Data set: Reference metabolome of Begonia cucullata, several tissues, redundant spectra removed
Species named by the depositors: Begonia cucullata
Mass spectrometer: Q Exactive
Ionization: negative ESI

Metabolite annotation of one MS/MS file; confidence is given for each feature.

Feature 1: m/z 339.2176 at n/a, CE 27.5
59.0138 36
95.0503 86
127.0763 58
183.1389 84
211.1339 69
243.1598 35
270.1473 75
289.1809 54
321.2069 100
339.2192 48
Composition C19H31O5-; not identified further.
Peak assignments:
  339.2192 = C19H31O5- (precursor)
  321.2069 = C19H29O4- loss of H2O
  289.1809 = C18H25O3- loss of CH6O2
  270.1473 = C14H22O5-•
  211.1339 = C12H19O3-
  183.1389 = C11H19O2-
  127.0763 = C7H11O2-
  95.0503 = C6H7O-
  59.0138 = C2H3O2-

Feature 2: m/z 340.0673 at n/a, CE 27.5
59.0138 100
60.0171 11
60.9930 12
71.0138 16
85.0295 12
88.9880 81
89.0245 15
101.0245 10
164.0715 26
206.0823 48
Formula C14H15NO9 ([M-H]-), rings plus double bonds: 8. No structure assigned.
Peak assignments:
  206.0823 = C11H12NO3-
  164.0715 = C9H10NO2-
  101.0245 = C4H5O3-
  89.0245 = C3H5O3-
  88.9880 = C2HO4-
  85.0295 = C4H5O2-
  71.0138 = C3H3O2-
  60.9930 = CHO3-
  59.0138 = C2H3O2-

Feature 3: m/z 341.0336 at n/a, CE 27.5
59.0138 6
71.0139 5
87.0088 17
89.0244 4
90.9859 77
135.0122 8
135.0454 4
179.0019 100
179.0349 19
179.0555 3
Best ion formula, uncertain: C14H13O8S-.
Peak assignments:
  179.0349 = C9H7O4-
  179.0019 = C5H7O5S-
  135.0454 = C8H7O2-
  135.0122 = C4H7O3S-
  90.9859 = C2H3O2S-
  87.0088 = C3H3O3-
  71.0139 = C3H3O2-
  59.0138 = C2H3O2-

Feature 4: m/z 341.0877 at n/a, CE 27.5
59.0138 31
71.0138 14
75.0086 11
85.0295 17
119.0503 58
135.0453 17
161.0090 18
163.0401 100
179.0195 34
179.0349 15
Composition C15H17O9-; not identified further. Class: Cinnamic acids and derivatives.
Peak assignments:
  179.0349 = C9H7O4-
  179.0195 = C5H7O7-
  163.0401 = C9H7O3-
  161.0090 = C5H5O6-
  135.0453 = C8H7O2-
  119.0503 = C8H7O-
  85.0295 = C4H5O2-
  75.0086 = C2H3O3-
  71.0138 = C3H3O2-
  59.0138 = C2H3O2-

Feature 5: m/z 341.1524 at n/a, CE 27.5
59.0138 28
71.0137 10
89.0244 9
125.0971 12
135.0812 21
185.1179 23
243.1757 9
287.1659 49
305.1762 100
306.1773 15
Likely formula C18H26O4 ([M+Cl]-, ion C18H26ClO4-).
Peak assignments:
  305.1762 = C18H25O4- loss of HCl
  287.1659 = C18H23O3- loss of H3ClO
  243.1757 = C17H23O- loss of CH3ClO3
  185.1179 = C10H17O3-
  135.0812 = C9H11O-
  125.0971 = C8H13O-
  89.0244 = C3H5O3-
  71.0137 = C3H3O2-
  59.0138 = C2H3O2-
Chance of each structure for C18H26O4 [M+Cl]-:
  0.24 CCC1C(=O)C=CC1C=CC(O)CC=CCCCCC(=O)O
  0.17 CCC1C=CC(=O)C1C=CC(O)CC=CCCCCC(=O)O
  0.04 CCC=CC=C1C(=O)C=CC1(O)CCCCCCCC(=O)O
  0.55 other

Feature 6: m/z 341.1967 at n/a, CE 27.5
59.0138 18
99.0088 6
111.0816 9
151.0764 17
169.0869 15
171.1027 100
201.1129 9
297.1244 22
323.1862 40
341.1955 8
Likely formula C18H30O6 ([M-H]-, ion C18H29O6-).
Peak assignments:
  341.1955 = C18H29O6- (precursor)
  323.1862 = C18H27O5- loss of H2O
  201.1129 = C10H17O4-
  171.1027 = C9H15O3-
  169.0869 = C9H13O3-
  151.0764 = C9H11O2-
  111.0816 = C7H11O-
  99.0088 = C4H3O3-
  59.0138 = C2H3O2-

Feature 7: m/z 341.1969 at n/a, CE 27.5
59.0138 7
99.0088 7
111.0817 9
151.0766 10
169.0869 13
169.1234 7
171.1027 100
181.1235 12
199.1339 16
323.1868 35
Likely formula C18H30O6 ([M-H]-, ion C18H29O6-).
Peak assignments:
  323.1868 = C18H27O5- loss of H2O
  199.1339 = C11H19O3-
  181.1235 = C11H17O2-
  171.1027 = C9H15O3-
  169.1234 = C10H17O2-
  169.0869 = C9H13O3-
  151.0766 = C9H11O2-
  111.0817 = C7H11O-
  99.0088 = C4H3O3-
  59.0138 = C2H3O2-

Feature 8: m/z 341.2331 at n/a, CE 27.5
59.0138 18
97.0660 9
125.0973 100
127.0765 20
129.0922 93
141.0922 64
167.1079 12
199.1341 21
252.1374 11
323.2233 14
Composition C19H33O5-; not identified further.
Peak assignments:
  323.2233 = C19H31O4- loss of H2O
  252.1374 = C14H20O4-•
  199.1341 = C11H19O3-
  167.1079 = C10H15O2-
  141.0922 = C8H13O2-
  129.0922 = C7H13O2-
  127.0765 = C7H11O2-
  125.0973 = C8H13O-
  97.0660 = C6H9O-
  59.0138 = C2H3O2-

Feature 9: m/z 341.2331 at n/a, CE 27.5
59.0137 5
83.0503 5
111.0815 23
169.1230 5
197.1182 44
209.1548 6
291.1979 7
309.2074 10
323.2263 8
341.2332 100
Likely formula C19H34O5 ([M-H]-, ion C19H33O5-).
Peak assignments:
  341.2332 = C19H33O5- (precursor)
  309.2074 = C18H29O4- loss of CH4O
  291.1979 = C18H27O3- loss of CH6O2
  209.1548 = C13H21O2-
  197.1182 = C11H17O3-
  169.1230 = C10H17O2-
  111.0815 = C7H11O-
  83.0503 = C5H7O-
  59.0137 = C2H3O2-

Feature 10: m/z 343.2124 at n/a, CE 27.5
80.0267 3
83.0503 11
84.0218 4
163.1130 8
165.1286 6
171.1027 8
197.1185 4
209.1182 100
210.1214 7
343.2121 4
Level 3: C18H32O6 | [M-H]- | CCC(O)C=CC1OC(C(O)CCCCCCCC(=O)O)CC1O or isomer.
Peak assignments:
  343.2121 = C18H31O6- (precursor)
  209.1182 = C12H17O3-
  197.1185 = C11H17O3-
  171.1027 = C9H15O3-
  165.1286 = C11H17O-
  163.1130 = C11H15O-
  83.0503 = C5H7O-

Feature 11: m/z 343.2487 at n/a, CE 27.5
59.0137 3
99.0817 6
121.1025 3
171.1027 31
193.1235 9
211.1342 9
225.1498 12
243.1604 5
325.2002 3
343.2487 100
Likely formula C19H36O5 ([M-H]-, ion C19H35O5-). Class: Fatty Acyls.
Peak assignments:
  343.2487 = C19H35O5- (precursor)
  243.1604 = C13H23O4-
  225.1498 = C13H21O3-
  211.1342 = C12H19O3-
  171.1027 = C9H15O3-
  121.1025 = C9H13-
  99.0817 = C6H11O-
  59.0137 = C2H3O2-
Chance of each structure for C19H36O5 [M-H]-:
  0.30 9,13-dihydroxy-12-methoxyoctadec-10-enoic acid, CCCCCC(O)C(C=CC(O)CCCCCCCC(=O)O)OC
  0.05 9,13-dihydroxy-10-methoxyoctadec-11-enoic acid, CCCCCC(O)C=CC(OC)C(O)CCCCCCCC(=O)O
  0.04 12,13-dihydroxy-11-methoxy-9-octadecenoic acid, CCCCCC(O)C(O)C(C=CCCCCCCCC(=O)O)OC
  0.61 other

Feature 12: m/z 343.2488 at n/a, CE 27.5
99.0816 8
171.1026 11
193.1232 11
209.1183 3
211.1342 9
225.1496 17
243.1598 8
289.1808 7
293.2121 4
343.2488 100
Likely formula C19H36O5 ([M-H]-, ion C19H35O5-). Class: Fatty Acyls.
Peak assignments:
  343.2488 = C19H35O5- (precursor)
  293.2121 = C18H29O3- loss of CH6O2
  243.1598 = C13H23O4-
  225.1496 = C13H21O3-
  211.1342 = C12H19O3-
  171.1026 = C9H15O3-
  99.0816 = C6H11O-
Chance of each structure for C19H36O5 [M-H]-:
  0.30 9,13-dihydroxy-12-methoxyoctadec-10-enoic acid, CCCCCC(O)C(C=CC(O)CCCCCCCC(=O)O)OC
  0.05 9,13-dihydroxy-10-methoxyoctadec-11-enoic acid, CCCCCC(O)C=CC(OC)C(O)CCCCCCCC(=O)O
  0.04 12,13-dihydroxy-11-methoxy-9-octadecenoic acid, CCCCCC(O)C(O)C(C=CCCCCCCCC(=O)O)OC
  0.61 other

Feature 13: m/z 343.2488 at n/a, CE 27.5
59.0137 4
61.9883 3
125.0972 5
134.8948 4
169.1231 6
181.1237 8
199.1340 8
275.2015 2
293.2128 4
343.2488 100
Composition C19H35O5-; not identified further. Class: Fatty Acyls.
Peak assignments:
  343.2488 = C19H35O5- (precursor)
  293.2128 = C18H29O3- loss of CH6O2
  275.2015 = C18H27O2- loss of CH8O3
  199.1340 = C11H19O3-
  181.1237 = C11H17O2-
  169.1231 = C10H17O2-
  125.0972 = C8H13O-
  59.0137 = C2H3O2-

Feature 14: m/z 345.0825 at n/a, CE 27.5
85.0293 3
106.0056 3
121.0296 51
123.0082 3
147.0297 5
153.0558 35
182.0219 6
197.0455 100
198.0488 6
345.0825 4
Likely formula C14H18O10 ([M-H]-, ion C14H17O10-).
Peak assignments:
  345.0825 = C14H17O10- (precursor)
  197.0455 = C9H9O5-
  153.0558 = C8H9O3-
  147.0297 = C5H7O5-
  121.0296 = C7H5O2-
Chance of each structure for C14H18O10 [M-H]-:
  0.15 COc1cc(C(=O)OCC(O)C(O)C(O)C(=O)O)cc(OC)c1O (in silico)
  0.85 other

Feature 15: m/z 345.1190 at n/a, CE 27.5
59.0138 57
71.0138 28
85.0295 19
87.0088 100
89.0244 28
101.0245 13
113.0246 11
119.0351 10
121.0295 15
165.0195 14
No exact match. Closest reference: 2-[1-hydroxy-1-(4-methoxyphenyl)propan-2-yl]oxy-6-(hydroxymethyl)oxane-3,4,5-triol, COc1ccc(C(O)C(C)OC2OC(CO)C(O)C(O)C2O)cc1 ([M-H]- 343.1398), shifted by +1.9793 (+O -CH2). Likely C15H22O9, observed as [M-H]-. The formula is firmer than the structure.
Peak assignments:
  119.0351 = C4H7O4-
  113.0246 = C5H5O3-
  101.0245 = C4H5O3-
  89.0244 = C3H5O3-
  87.0088 = C3H3O3-
  85.0295 = C4H5O2-
  71.0138 = C3H3O2-
  59.0138 = C2H3O2-

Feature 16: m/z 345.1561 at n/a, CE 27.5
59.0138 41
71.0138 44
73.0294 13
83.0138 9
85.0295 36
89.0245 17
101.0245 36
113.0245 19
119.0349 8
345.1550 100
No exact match. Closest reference: 2-[1-hydroxy-1-(4-methoxyphenyl)propan-2-yl]oxy-6-(hydroxymethyl)oxane-3,4,5-triol, COc1ccc(C(O)C(C)OC2OC(CO)C(O)C(O)C2O)cc1 ([M-H]- 343.1398), shifted by +2.0157 (+H2). So [M-H]- of C16H26O8.
Peak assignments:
  345.1550 = C16H25O8- (precursor)
  119.0349 = C4H7O4-
  113.0245 = C5H5O3-
  101.0245 = C4H5O3-
  89.0245 = C3H5O3-
  85.0295 = C4H5O2-
  83.0138 = C4H3O2-
  73.0294 = C3H5O2-
  71.0138 = C3H3O2-
  59.0138 = C2H3O2-

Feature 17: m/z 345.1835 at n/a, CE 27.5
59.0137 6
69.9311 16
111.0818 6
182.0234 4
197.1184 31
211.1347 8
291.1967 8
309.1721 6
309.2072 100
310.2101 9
Composition C18H30ClO4-; not identified further.
Peak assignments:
  309.2072 = C18H29O4- loss of HCl
  291.1967 = C18H27O3- loss of H3ClO
  211.1347 = C12H19O3-
  197.1184 = C11H17O3-
  111.0818 = C7H11O-
  59.0137 = C2H3O2-

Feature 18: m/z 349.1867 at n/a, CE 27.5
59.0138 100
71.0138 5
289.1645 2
Likely formula C16H30O8 ([M-H]-, ion C16H29O8-). Class: Fatty Acyls.
Peak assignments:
  71.0138 = C3H3O2-
  59.0138 = C2H3O2-

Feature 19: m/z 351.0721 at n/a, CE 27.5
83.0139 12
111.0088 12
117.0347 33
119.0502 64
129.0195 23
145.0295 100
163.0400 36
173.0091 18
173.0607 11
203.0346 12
Likely formula C16H16O9 ([M-H]-, ion C16H15O9-).
Peak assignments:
  203.0346 = C11H7O4-
  173.0607 = C11H9O2-
  173.0091 = C6H5O6-
  163.0400 = C9H7O3-
  145.0295 = C9H5O2-
  129.0195 = C5H5O4-
  119.0502 = C8H7O-
  117.0347 = C8H5O-
  111.0088 = C5H3O3-
  83.0139 = C4H3O2-

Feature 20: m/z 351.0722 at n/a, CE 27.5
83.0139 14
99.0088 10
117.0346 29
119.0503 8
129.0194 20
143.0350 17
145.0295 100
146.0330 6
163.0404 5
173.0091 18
Likely formula C16H16O9 ([M-H]-, ion C16H15O9-).
Peak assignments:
  173.0091 = C6H5O6-
  163.0404 = C9H7O3-
  145.0295 = C9H5O2-
  143.0350 = C6H7O4-
  129.0194 = C5H5O4-
  119.0503 = C8H7O-
  117.0346 = C8H5O-
  99.0088 = C4H3O3-
  83.0139 = C4H3O2-

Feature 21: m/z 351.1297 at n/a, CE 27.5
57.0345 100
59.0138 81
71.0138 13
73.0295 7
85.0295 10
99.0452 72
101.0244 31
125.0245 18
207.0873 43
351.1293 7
Composition C14H23O10-; not identified further.
Peak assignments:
  351.1293 = C14H23O10- (precursor)
  207.0873 = C8H15O6-
  125.0245 = C6H5O3-
  101.0244 = C4H5O3-
  99.0452 = C5H7O2-
  85.0295 = C4H5O2-
  73.0295 = C3H5O2-
  71.0138 = C3H3O2-
  59.0138 = C2H3O2-
  57.0345 = C3H5O-

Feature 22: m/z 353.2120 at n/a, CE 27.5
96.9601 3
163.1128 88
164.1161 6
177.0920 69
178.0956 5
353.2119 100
Likely formula C23H30O3 ([M-H]-, ion C23H29O3-). Class: Benzene and substituted derivatives.
Peak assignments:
  353.2119 = C23H29O3- (precursor)
  177.0920 = C11H13O2-
  163.1128 = C11H15O-
Chance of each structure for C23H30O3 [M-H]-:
  0.10 Cc1cc(Cc2cc(C)cc(C(C)(C)C=O)c2O)c(O)c(C(C)(C)C)c1 (in silico)
  0.09 Cc1cc(C(C)(C)C)cc(Cc2cc(C(C)(C)C)cc(C=O)c2O)c1O
  0.04 Cc1cc(Cc2cc(C=O)cc(C(C)(C)C)c2O)c(O)c(C(C)(C)C)c1 (in silico)
  0.03 bis(3-tert-butyl-2-hydroxy-5-methylphenyl)methanone, Cc1cc(C(=O)c2cc(C)cc(C(C)(C)C)c2O)c(O)c(C(C)(C)C)c1
  0.74 other

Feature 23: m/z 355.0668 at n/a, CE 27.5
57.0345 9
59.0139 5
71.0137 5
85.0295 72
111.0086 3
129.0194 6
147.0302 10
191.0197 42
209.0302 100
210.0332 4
Coumaroyl + C6H9O8, C15H16O10, [M-H]-, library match (level 2). SMILES O=C(C=Cc1ccc(O)cc1)OC(C(=O)O)C(O)C(O)C(O)C(=O)O. Compound class: Organic oxygen compounds / Organooxygen compounds.
Peak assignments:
  209.0302 = C6H9O8- from *OC(C(=O)O)C(O)C(O)C(O)C(=O)O
  191.0197 = C6H7O7- from *C(C(=O)O)C(O)C(O)C(O)C(=O)O
  147.0302 = C5H7O5-
  111.0086 = C5H3O3-
  85.0295 = C4H5O2-
  71.0137 = C3H3O2-
  59.0139 = C2H3O2- acetate or sugar cross-ring ion

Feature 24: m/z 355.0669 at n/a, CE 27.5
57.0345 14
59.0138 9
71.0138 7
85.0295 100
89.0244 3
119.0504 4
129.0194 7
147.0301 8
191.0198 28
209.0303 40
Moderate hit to Coumaroyl + C6H9O8, O=C(O)C(OC(=O)C=Cc1ccc(O)cc1)C(O)C(O)C(O)C(=O)O; C15H16O10 as [M-H]-. The formula is firmer than the structure. Compound class: Organic oxygen compounds / Organooxygen compounds.
Peak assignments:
  209.0303 = C6H9O8-
  191.0198 = C6H7O7-
  147.0301 = C5H7O5-
  89.0244 = C3H5O3-
  85.0295 = C4H5O2-
  71.0138 = C3H3O2-
  59.0138 = C2H3O2-

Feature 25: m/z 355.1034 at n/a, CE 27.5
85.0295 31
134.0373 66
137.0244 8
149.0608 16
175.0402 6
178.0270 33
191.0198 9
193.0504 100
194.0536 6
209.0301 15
Feruloyl Hexoside, COc1cc(C=CC(=O)OC2OC(CO)C(O)C(O)C2O)ccc1O or a close isomer (C16H20O9, [M-H]-). Class: Cinnamic acids and derivatives.
Peak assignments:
  209.0301 = C6H9O8-
  193.0504 = C10H9O4-
  191.0198 = C6H7O7-
  178.0270 = C9H6O4-•
  175.0402 = C10H7O3-
  149.0608 = C9H9O2-
  137.0244 = C7H5O3-
  134.0373 = C8H6O2-•
  85.0295 = C4H5O2-
Chance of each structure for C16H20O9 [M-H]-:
  0.40 Feruloyl Hexoside, COc1cc(C=CC(=O)OC2OC(CO)C(O)C(O)C2O)ccc1O
  0.60 other

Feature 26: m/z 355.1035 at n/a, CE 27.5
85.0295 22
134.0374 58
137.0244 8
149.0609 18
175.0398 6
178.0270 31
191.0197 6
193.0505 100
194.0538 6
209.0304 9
Feruloyl Hexoside, COc1cc(C=CC(=O)OC2OC(CO)C(O)C(O)C2O)ccc1O or a close isomer (C16H20O9, [M-H]-). Class: Cinnamic acids and derivatives.
Peak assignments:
  209.0304 = C6H9O8-
  193.0505 = C10H9O4-
  191.0197 = C6H7O7-
  178.0270 = C9H6O4-•
  175.0398 = C10H7O3-
  149.0609 = C9H9O2-
  137.0244 = C7H5O3-
  134.0374 = C8H6O2-•
  85.0295 = C4H5O2-
Chance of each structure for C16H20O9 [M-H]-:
  0.41 Feruloyl Hexoside, COc1cc(C=CC(=O)OC2OC(CO)C(O)C(O)C2O)ccc1O
  0.59 other

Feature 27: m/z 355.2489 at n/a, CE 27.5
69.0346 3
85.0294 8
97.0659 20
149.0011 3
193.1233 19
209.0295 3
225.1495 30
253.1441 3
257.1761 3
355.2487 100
Likely formula C20H36O5 ([M-H]-, ion C20H35O5-).
Peak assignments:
  355.2487 = C20H35O5- (precursor)
  257.1761 = C14H25O4- loss of C6H10O
  225.1495 = C13H21O3-
  193.1233 = C12H17O2-
  97.0659 = C6H9O-
  85.0294 = C4H5O2-
  69.0346 = C4H5O-

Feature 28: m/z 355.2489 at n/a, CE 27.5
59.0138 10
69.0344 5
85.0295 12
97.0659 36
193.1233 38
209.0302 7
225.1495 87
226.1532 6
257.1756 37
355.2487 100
Composition C20H35O5-; not identified further.
Peak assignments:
  355.2487 = C20H35O5- (precursor)
  257.1756 = C14H25O4- loss of C6H10O
  225.1495 = C13H21O3-
  193.1233 = C12H17O2-
  97.0659 = C6H9O-
  85.0295 = C4H5O2-
  69.0344 = C4H5O-
  59.0138 = C2H3O2-

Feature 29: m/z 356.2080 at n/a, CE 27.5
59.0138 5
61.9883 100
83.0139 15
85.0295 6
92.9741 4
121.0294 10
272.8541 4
Composition C18H30NO6-; not identified further.
Peak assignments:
  121.0294 = C7H5O2-
  85.0295 = C4H5O2-
  83.0139 = C4H3O2-
  59.0138 = C2H3O2-

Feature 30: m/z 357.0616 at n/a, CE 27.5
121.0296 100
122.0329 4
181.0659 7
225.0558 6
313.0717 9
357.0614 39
Likely formula C18H14O8 ([M-H]-, ion C18H13O8-).
Peak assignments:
  357.0614 = C18H13O8- (precursor)
  313.0717 = C17H13O6- loss of CO2
  225.0558 = C14H9O3-
  181.0659 = C13H9O-
  121.0296 = C7H5O2-
Chance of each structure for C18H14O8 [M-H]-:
  0.30 4-[2-(4-carboxybenzoyl)oxyethoxycarbonyl]benzoic acid, O=C(O)c1ccc(C(=O)OCCOC(=O)c2ccc(C(=O)O)cc2)cc1
  0.05 3-[2-(3-carboxybenzoyl)oxyethoxycarbonyl]benzoic acid, O=C(O)c1cccc(C(=O)OCCOC(=O)c2cccc(C(=O)O)c2)c1
  0.65 other

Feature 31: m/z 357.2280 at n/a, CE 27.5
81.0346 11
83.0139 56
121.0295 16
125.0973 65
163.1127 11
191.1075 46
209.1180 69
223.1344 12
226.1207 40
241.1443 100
Likely formula C19H34O6 ([M-H]-, ion C19H33O6-).
Peak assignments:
  241.1443 = C13H21O4-
  226.1207 = C12H18O4-•
  223.1344 = C13H19O3-
  209.1180 = C12H17O3-
  191.1075 = C12H15O2-
  163.1127 = C11H15O-
  125.0973 = C8H13O-
  121.0295 = C7H5O2-
  83.0139 = C4H3O2-
  81.0346 = C5H5O-

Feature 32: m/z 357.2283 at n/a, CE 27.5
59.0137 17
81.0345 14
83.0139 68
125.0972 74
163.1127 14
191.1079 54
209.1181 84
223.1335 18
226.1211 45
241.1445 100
Likely formula C19H34O6 ([M-H]-, ion C19H33O6-).
Peak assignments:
  241.1445 = C13H21O4-
  226.1211 = C12H18O4-•
  223.1335 = C13H19O3-
  209.1181 = C12H17O3-
  191.1079 = C12H15O2-
  163.1127 = C11H15O-
  125.0972 = C8H13O-
  83.0139 = C4H3O2-
  81.0345 = C5H5O-
  59.0137 = C2H3O2-

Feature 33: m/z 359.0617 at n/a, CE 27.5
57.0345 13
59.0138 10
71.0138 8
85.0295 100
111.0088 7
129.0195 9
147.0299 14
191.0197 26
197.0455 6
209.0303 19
Likely formula C14H16O11 ([M-H]-, ion C14H15O11-). Class: Organooxygen compounds.
Peak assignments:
  209.0303 = C6H9O8-
  197.0455 = C9H9O5-
  191.0197 = C6H7O7-
  147.0299 = C5H7O5-
  129.0195 = C5H5O4-
  111.0088 = C5H3O3-
  85.0295 = C4H5O2-
  71.0138 = C3H3O2-
  59.0138 = C2H3O2-
  57.0345 = C3H5O-
Chance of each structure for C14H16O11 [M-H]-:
  0.19 COc1cc(C(=O)OC(C(=O)O)C(O)C(O)C(O)C(=O)O)ccc1O (in silico)
  0.81 other

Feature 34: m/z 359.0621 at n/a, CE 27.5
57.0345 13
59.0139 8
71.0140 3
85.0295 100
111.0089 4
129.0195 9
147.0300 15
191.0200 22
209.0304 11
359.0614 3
Likely formula C14H16O11 ([M-H]-, ion C14H15O11-). Class: Organooxygen compounds.
Peak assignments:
  359.0614 = C14H15O11- (precursor)
  209.0304 = C6H9O8-
  191.0200 = C6H7O7-
  147.0300 = C5H7O5-
  129.0195 = C5H5O4-
  85.0295 = C4H5O2-
  59.0139 = C2H3O2-
  57.0345 = C3H5O-
Chance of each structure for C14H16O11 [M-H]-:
  0.19 COc1cc(C(=O)OC(C(=O)O)C(O)C(O)C(O)C(=O)O)ccc1O (in silico)
  0.81 other

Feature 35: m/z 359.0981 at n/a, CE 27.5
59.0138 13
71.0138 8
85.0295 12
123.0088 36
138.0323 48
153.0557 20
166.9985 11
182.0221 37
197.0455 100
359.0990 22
Likely formula C15H20O10 ([M-H]-, ion C15H19O10-). Class: Tannins.
Peak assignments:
  359.0990 = C15H19O10- (precursor)
  197.0455 = C9H9O5-
  182.0221 = C8H6O5-•
  153.0557 = C8H9O3-
  138.0323 = C7H6O3-•
  85.0295 = C4H5O2-
  71.0138 = C3H3O2-
  59.0138 = C2H3O2-

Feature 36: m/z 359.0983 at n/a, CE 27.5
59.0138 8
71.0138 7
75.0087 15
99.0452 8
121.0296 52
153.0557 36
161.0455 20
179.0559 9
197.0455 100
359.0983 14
Composition C15H19O10-; not identified further.
Peak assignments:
  359.0983 = C15H19O10- (precursor)
  197.0455 = C9H9O5-
  179.0559 = C6H11O6-
  161.0455 = C6H9O5-
  153.0557 = C8H9O3-
  121.0296 = C7H5O2-
  99.0452 = C5H7O2-
  75.0087 = C2H3O3-
  71.0138 = C3H3O2-
  59.0138 = C2H3O2-

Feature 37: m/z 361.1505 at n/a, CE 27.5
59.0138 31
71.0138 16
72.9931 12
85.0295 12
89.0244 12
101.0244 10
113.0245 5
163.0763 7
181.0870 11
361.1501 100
Likely formula C16H26O9 ([M-H]-, ion C16H25O9-).
Peak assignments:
  361.1501 = C16H25O9- (precursor)
  181.0870 = C10H13O3-
  163.0763 = C10H11O2-
  113.0245 = C5H5O3-
  101.0244 = C4H5O3-
  89.0244 = C3H5O3-
  85.0295 = C4H5O2-
  72.9931 = C2HO3-
  71.0138 = C3H3O2-
  59.0138 = C2H3O2-

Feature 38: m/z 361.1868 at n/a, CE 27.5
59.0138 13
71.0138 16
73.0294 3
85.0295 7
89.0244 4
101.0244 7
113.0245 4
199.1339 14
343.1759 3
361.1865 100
Likely formula C17H30O8 ([M-H]-, ion C17H29O8-).
Peak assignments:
  361.1865 = C17H29O8- (precursor)
  343.1759 = C17H27O7- loss of H2O
  199.1339 = C11H19O3-
  113.0245 = C5H5O3-
  101.0244 = C4H5O3-
  89.0244 = C3H5O3-
  85.0295 = C4H5O2-
  73.0294 = C3H5O2-
  71.0138 = C3H3O2-
  59.0138 = C2H3O2-
